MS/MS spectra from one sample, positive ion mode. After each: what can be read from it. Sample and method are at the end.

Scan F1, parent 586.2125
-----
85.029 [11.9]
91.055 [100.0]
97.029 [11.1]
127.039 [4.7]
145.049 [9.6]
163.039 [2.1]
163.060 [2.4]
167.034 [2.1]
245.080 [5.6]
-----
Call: Likely formula C26H32O14 ([M+NH4]+, ion C26H36NO14+). RT 5.2 min.
Annotated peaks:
  85.029 C4H5O2+
  91.055 C7H7+
  97.029 C5H5O2+
  127.039 C6H7O3+
  145.049 C6H9O4+
  245.080 C14H13O4+

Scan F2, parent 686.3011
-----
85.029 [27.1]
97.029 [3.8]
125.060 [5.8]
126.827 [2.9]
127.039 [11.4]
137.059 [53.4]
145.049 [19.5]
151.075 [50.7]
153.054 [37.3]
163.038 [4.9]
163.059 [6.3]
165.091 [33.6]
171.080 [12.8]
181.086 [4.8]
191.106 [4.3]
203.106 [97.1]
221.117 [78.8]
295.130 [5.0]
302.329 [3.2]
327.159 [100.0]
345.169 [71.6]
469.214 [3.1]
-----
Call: Likely formula C32H44O15 ([M+NH4]+, ion C32H48NO15+). Likely class: Lignan glycosides. RT 5.2 min.
Annotated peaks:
  85.029 C4H5O2+
  125.060 C7H9O2+
  127.039 C6H7O3+
  137.059 C8H9O2+
  145.049 C6H9O4+
  151.075 C9H11O2+
  153.054 C8H9O3+
  163.038 C9H7O3+
  163.059 C6H11O5+
  165.091 C10H13O2+
  171.080 C12H11O+
  181.086 C10H13O3+
  191.106 C12H15O2+
  203.106 C13H15O2+
  221.117 C13H17O3+
  327.159 C20H23O4+
  345.169 C20H25O5+

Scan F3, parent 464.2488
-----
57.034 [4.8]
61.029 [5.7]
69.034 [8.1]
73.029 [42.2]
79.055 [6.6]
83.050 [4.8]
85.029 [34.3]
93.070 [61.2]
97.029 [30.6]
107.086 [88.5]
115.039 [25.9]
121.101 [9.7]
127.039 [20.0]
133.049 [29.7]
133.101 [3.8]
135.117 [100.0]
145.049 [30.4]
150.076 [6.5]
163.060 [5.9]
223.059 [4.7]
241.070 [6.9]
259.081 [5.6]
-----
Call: [M+NH4]+ of C21H34O10: CC1(C)C2CC=C(COC3OC(COC4OCC(O)(CO)C4O)C(O)C(O)C3O)C1C2, or an isomer much like it. Likely class: Prenol lipids. RT 5.2 min.
Annotated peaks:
  57.034 C3H5O+
  61.029 C2H5O2+
  69.034 C4H5O+
  73.029 C3H5O2+
  79.055 C6H7+
  83.050 C5H7O+
  85.029 C4H5O2+
  93.070 C7H9+
  97.029 C5H5O2+
  107.086 C8H11+
  115.039 C5H7O3+
  121.101 C9H13+
  127.039 C6H7O3+
  133.049 C5H9O4+
  135.117 C10H15+
  145.049 C6H9O4+
  150.076 C5H12NO4+
  163.060 C6H11O5+
  223.059 C11H11O5+
  241.070 C11H13O6+
  259.081 C11H15O7+
Ranked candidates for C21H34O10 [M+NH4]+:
  CC1(C)C2CC=C(COC3OC(COC4OC(CO)C(O)C4O)C(O)C(O)C3O)C1C2, p=0.09
  CC1(C)C2CC=C(COC3OC(COC4OCC(O)(CO)C4O)C(O)C(O)C3O)C1C2, p=0.09
  CC1(C)C2C=C(COC3OC(COC4OCC(O)(CO)C4O)C(O)C(O)C3O)CC1C2, p=0.08
  CC1(C)C2CC=C(COC3OC(COC4OCC(O)C(O)C4O)C(O)C(O)C3O)C1C2, p=0.05
  other, p=0.69

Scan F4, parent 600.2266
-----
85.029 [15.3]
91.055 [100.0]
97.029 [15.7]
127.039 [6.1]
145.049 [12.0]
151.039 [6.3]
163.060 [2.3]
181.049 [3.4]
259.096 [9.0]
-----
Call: Likely formula C27H34O14 ([M+NH4]+, ion C27H38NO14+). RT 5.2 min.
Annotated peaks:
  85.029 C4H5O2+
  91.055 C7H7+
  97.029 C5H5O2+
  127.039 C6H7O3+
  145.049 C6H9O4+
  151.039 C8H7O3+
  259.096 C15H15O4+

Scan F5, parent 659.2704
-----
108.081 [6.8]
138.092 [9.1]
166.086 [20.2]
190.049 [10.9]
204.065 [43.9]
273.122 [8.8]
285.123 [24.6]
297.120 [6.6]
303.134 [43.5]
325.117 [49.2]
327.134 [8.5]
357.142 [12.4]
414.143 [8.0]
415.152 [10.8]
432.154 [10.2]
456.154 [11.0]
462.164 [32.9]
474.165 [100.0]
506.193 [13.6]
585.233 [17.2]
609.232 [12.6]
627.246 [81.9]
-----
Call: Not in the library, but it fragments like Ep-PxB-6 (C=CC1=C(C)C(=Cc2[nH]c(C3c4[nH]c(Cc5[nH]c(C=O)c(C)c5CCO)c(C)c4C(=O)C3C(=O)OC)c(CCC(=O)O)c2C)NC1=O) offset by +15.9949 = +O. That gives C35H38N4O9 ([M+H]+). Suggests an extra oxygen (hydroxylated or oxidized form). Treat the relationship as a lead only. RT 5.2 min.
Annotated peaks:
  138.092 C8H12NO+
  166.086 C9H12NO2+
  190.049 C8H6N4O2+•
  204.065 C11H10NO3+
  285.123 C16H17N2O3+
  303.134 C16H19N2O4+
  325.117 C18H17N2O4+
  327.134 C18H19N2O4+
  357.142 C16H23NO8+•
  415.152 C24H21N3O4+•
  432.154 C21H24N2O8+•
  456.154 C26H22N3O5+
  462.164 C22H26N2O9+•
  474.165 C26H24N3O6+
  506.193 C27H28N3O7+
  585.233 C32H33N4O7+
  627.246 C34H35N4O8+

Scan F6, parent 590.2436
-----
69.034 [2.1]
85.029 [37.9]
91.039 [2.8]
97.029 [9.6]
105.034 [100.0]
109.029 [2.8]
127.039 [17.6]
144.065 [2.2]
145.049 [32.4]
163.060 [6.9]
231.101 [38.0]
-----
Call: Likely formula C26H36O14 ([M+NH4]+, ion C26H40NO14+). RT 5.3 min.
Annotated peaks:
  85.029 C4H5O2+
  97.029 C5H5O2+
  105.034 C7H5O+
  127.039 C6H7O3+
  145.049 C6H9O4+
  163.060 C6H11O5+
  231.101 C14H15O3+

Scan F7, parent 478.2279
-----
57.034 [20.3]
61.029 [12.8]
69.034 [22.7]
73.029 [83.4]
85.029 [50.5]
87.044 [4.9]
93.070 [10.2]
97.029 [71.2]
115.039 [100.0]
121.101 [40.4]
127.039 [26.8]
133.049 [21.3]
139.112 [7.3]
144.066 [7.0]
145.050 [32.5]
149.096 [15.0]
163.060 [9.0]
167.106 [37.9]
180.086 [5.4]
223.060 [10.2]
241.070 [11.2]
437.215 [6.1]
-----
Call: Likely formula C21H32O11 ([M+NH4]+, ion C21H36NO11+). RT 5.3 min.
Annotated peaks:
  57.034 C3H5O+
  61.029 C2H5O2+
  69.034 C4H5O+
  73.029 C3H5O2+
  85.029 C4H5O2+
  87.044 C4H7O2+
  93.070 C7H9+
  97.029 C5H5O2+
  115.039 C5H7O3+
  121.101 C9H13+
  127.039 C6H7O3+
  133.049 C5H9O4+
  139.112 C9H15O+
  145.050 C6H9O4+
  149.096 C10H13O+
  163.060 C6H11O5+
  167.106 C10H15O2+
  180.086 C6H14NO5+
  223.060 C11H11O5+
  241.070 C11H13O6+
Ranked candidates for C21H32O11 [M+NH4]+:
  CC1(C)C2CC=C(C(=O)OC3OC(COC4OCC(O)C(O)C4O)C(O)C(O)C3O)C1C2, p=0.21
  C=C(C)C1CC=C(C(=O)OC2OC(COC3OCC(O)C(O)C3O)C(O)C(O)C2O)CC1, p=0.09
  other, p=0.70

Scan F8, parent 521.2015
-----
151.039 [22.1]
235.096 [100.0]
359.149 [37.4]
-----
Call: Likely formula C26H32O11 ([M+H]+, ion C26H33O11+). Likely class: Lignan glycosides. RT 5.3 min.
Annotated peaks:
  151.039 C8H7O3+
  235.096 C13H15O4+
  359.149 C20H23O6+

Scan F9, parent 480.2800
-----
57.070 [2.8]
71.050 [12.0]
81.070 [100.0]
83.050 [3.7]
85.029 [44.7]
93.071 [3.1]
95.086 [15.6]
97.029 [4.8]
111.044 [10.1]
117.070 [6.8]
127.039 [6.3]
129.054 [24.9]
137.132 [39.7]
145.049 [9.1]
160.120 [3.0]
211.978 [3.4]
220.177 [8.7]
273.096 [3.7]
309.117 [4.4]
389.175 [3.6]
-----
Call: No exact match. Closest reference: Linalyl beta-vicianoside, C=CC(C)(CCC=C(C)C)OC1OC(COC2OCC(O)C(O)C2O)C(O)C(O)C1O ([M+NH4]+ 466.2647), shifted by +14.0157 (+CH2). That gives C22H38O10 ([M+NH4]+). Likely change: one more CH2 (methylated form or homolog). The link is tentative. RT 5.6 min.
Annotated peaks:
  57.070 C4H9+
  71.050 C4H7O+
  81.070 C6H9+
  83.050 C5H7O+
  85.029 C4H5O2+
  93.071 C7H9+
  95.086 C7H11+
  97.029 C5H5O2+
  111.044 C6H7O2+
  127.039 C6H7O3+
  129.054 C6H9O3+
  137.132 C10H17+
  145.049 C6H9O4+
  309.117 C12H21O9+

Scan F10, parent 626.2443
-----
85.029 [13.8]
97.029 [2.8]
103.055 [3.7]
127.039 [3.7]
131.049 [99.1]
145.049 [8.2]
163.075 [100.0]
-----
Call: Likely formula C29H36O14 ([M+NH4]+, ion C29H40NO14+). RT 5.6 min.
Annotated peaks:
  85.029 C4H5O2+
  131.049 C9H7O+
  145.049 C6H9O4+
  163.075 C10H11O2+

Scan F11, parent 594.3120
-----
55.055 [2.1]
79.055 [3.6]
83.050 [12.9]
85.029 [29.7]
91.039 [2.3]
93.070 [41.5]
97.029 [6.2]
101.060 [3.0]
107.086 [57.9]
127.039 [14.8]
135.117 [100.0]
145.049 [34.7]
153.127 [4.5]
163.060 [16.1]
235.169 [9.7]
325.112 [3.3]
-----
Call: Likely formula C27H44O13 ([M+NH4]+, ion C27H48NO13+). RT 5.7 min.
Annotated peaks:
  83.050 C5H7O+
  85.029 C4H5O2+
  93.070 C7H9+
  97.029 C5H5O2+
  107.086 C8H11+
  127.039 C6H7O3+
  135.117 C10H15+
  145.049 C6H9O4+
  153.127 C10H17O+
  163.060 C6H11O5+
  235.169 C15H23O2+

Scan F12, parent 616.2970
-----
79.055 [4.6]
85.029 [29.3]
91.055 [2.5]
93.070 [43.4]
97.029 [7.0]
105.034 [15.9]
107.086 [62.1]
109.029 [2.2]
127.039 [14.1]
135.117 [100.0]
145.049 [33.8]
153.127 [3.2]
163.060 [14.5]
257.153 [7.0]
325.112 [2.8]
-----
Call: Likely formula C29H42O13 ([M+NH4]+, ion C29H46NO13+). Likely class: Prenol lipids. RT 5.9 min.
Annotated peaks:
  79.055 C6H7+
  85.029 C4H5O2+
  93.070 C7H9+
  97.029 C5H5O2+
  105.034 C7H5O+
  107.086 C8H11+
  127.039 C6H7O3+
  135.117 C10H15+
  145.049 C6H9O4+
  163.060 C6H11O5+
  257.153 C17H21O2+

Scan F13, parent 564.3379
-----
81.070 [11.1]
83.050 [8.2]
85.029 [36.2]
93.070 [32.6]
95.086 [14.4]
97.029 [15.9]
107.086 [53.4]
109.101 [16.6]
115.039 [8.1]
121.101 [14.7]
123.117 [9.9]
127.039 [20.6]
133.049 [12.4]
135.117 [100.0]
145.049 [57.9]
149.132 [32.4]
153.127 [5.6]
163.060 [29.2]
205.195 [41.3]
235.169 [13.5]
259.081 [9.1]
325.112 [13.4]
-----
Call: Likely formula C27H46O11 ([M+NH4]+, ion C27H50NO11+). RT 5.9 min.
Annotated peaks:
  81.070 C6H9+
  83.050 C5H7O+
  85.029 C4H5O2+
  93.070 C7H9+
  95.086 C7H11+
  97.029 C5H5O2+
  107.086 C8H11+
  109.101 C8H13+
  115.039 C5H7O3+
  121.101 C9H13+
  123.117 C9H15+
  127.039 C6H7O3+
  133.049 C5H9O4+
  135.117 C10H15+
  145.049 C6H9O4+
  149.132 C11H17+
  153.127 C10H17O+
  163.060 C6H11O5+
  205.195 C15H25+
  235.169 C15H23O2+
  259.081 C11H15O7+

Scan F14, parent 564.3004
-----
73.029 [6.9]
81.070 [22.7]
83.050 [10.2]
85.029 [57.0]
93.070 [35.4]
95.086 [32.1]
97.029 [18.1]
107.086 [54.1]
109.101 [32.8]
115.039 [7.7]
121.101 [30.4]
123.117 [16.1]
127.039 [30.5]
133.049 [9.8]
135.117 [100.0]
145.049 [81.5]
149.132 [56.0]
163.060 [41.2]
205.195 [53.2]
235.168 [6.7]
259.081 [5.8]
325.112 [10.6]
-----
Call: Likely formula C26H42O12 ([M+NH4]+, ion C26H46NO12+). RT 5.9 min.
Annotated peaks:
  73.029 C3H5O2+
  81.070 C6H9+
  83.050 C5H7O+
  85.029 C4H5O2+
  93.070 C7H9+
  95.086 C7H11+
  97.029 C5H5O2+
  107.086 C8H11+
  109.101 C8H13+
  115.039 C5H7O3+
  121.101 C9H13+
  123.117 C9H15+
  127.039 C6H7O3+
  133.049 C5H9O4+
  135.117 C10H15+
  145.049 C6H9O4+
  149.132 C11H17+
  163.060 C6H11O5+
  205.195 C15H25+
  259.081 C11H15O7+

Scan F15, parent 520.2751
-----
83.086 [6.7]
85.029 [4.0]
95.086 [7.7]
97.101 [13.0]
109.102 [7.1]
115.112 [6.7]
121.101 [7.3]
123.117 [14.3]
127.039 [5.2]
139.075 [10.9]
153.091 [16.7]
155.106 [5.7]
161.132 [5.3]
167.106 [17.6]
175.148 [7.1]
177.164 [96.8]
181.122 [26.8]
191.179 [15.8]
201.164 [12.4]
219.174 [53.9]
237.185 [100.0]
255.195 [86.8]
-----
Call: Likely formula C24H38O11 ([M+NH4]+, ion C24H42NO11+). RT 5.9 min.
Annotated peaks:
  83.086 C6H11+
  85.029 C4H5O2+
  95.086 C7H11+
  97.101 C7H13+
  109.102 C8H13+
  115.112 C7H15O+
  121.101 C9H13+
  123.117 C9H15+
  127.039 C6H7O3+
  139.075 C8H11O2+
  153.091 C9H13O2+
  155.106 C9H15O2+
  161.132 C12H17+
  167.106 C10H15O2+
  175.148 C13H19+
  177.164 C13H21+
  181.122 C11H17O2+
  191.179 C14H23+
  201.164 C15H21+
  219.174 C15H23O+
  237.185 C15H25O2+
  255.195 C15H27O3+

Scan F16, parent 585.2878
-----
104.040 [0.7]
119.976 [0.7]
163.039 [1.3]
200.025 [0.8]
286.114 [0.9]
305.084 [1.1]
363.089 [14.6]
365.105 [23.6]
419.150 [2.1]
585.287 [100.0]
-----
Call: Likely formula C27H46O12 ([M+Na]+, ion C27H46NaO12+). Likely class: Prenol lipids. RT 5.9 min.
Annotated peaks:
  163.039 C9H7O3+
  305.084 C10H18NaO9+
  363.089 C12H20NaO11+
  365.105 C12H22NaO11+
  585.287 precursor

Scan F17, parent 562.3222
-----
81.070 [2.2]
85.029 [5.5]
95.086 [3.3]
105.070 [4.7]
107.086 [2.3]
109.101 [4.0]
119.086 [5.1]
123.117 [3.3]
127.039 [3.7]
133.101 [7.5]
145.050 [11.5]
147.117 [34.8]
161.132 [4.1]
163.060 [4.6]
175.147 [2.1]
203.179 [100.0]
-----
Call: Likely formula C27H44O11 ([M+NH4]+, ion C27H48NO11+). RT 5.9 min.
Annotated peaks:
  85.029 C4H5O2+
  105.070 C8H9+
  109.101 C8H13+
  119.086 C9H11+
  133.101 C10H13+
  145.050 C6H9O4+
  147.117 C11H15+
  161.132 C12H17+
  163.060 C6H11O5+
  203.179 C15H23+

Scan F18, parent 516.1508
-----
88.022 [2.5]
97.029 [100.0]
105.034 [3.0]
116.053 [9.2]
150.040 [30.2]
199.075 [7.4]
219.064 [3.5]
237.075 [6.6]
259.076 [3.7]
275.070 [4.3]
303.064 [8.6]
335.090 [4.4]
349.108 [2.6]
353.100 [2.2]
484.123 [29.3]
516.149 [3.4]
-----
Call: Unknown. RT 6.0 min.

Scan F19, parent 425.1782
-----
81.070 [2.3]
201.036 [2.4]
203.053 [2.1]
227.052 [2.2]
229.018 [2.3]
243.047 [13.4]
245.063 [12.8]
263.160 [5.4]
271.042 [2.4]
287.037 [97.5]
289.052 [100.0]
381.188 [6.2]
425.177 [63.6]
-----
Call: Likely formula C19H30O9 ([M+Na]+, ion C19H30NaO9+). RT 6.0 min.
Annotated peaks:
  243.047 C8H12NaO7+
  245.063 C8H14NaO7+
  287.037 C9H12NaO9+
  289.052 C9H14NaO9+
  381.188 C18H30NaO7+
  425.177 precursor
Ranked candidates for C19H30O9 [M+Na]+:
  C=CC(C)(CCC=C(C)C)OC1OC(COC(=O)CC(=O)O)C(O)C(O)C1O, p=0.49
  CC(C)=CCCC(C)=CCOC1OC(COC(=O)CC(=O)O)C(O)C(O)C1O, p=0.18
  other, p=0.33

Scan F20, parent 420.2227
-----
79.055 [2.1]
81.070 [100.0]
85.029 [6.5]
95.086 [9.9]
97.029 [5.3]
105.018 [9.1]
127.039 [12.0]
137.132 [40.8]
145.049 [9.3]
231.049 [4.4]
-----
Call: Likely formula C19H30O9 ([M+NH4]+, ion C19H34NO9+). RT 6.0 min.
Annotated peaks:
  81.070 C6H9+
  85.029 C4H5O2+
  95.086 C7H11+
  97.029 C5H5O2+
  105.018 C3H5O4+
  127.039 C6H7O3+
  137.132 C10H17+
  145.049 C6H9O4+
  231.049 C9H11O7+
Ranked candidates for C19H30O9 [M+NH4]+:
  C=CC(C)(CCC=C(C)C)OC1OC(COC(=O)CC(=O)O)C(O)C(O)C1O, p=0.44
  CC(C)=CCCC(C)=CCOC1OC(COC(=O)CC(=O)O)C(O)C(O)C1O, p=0.33
  other, p=0.23

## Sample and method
Organism or sample type: Gardenia jasminoides
MS platform: Orbitrap Fusion
Study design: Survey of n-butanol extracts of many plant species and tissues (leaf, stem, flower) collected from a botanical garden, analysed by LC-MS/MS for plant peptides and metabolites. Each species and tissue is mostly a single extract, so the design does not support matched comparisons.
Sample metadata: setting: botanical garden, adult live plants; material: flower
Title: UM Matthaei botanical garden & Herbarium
Keywords: Plant peptides
MassIVE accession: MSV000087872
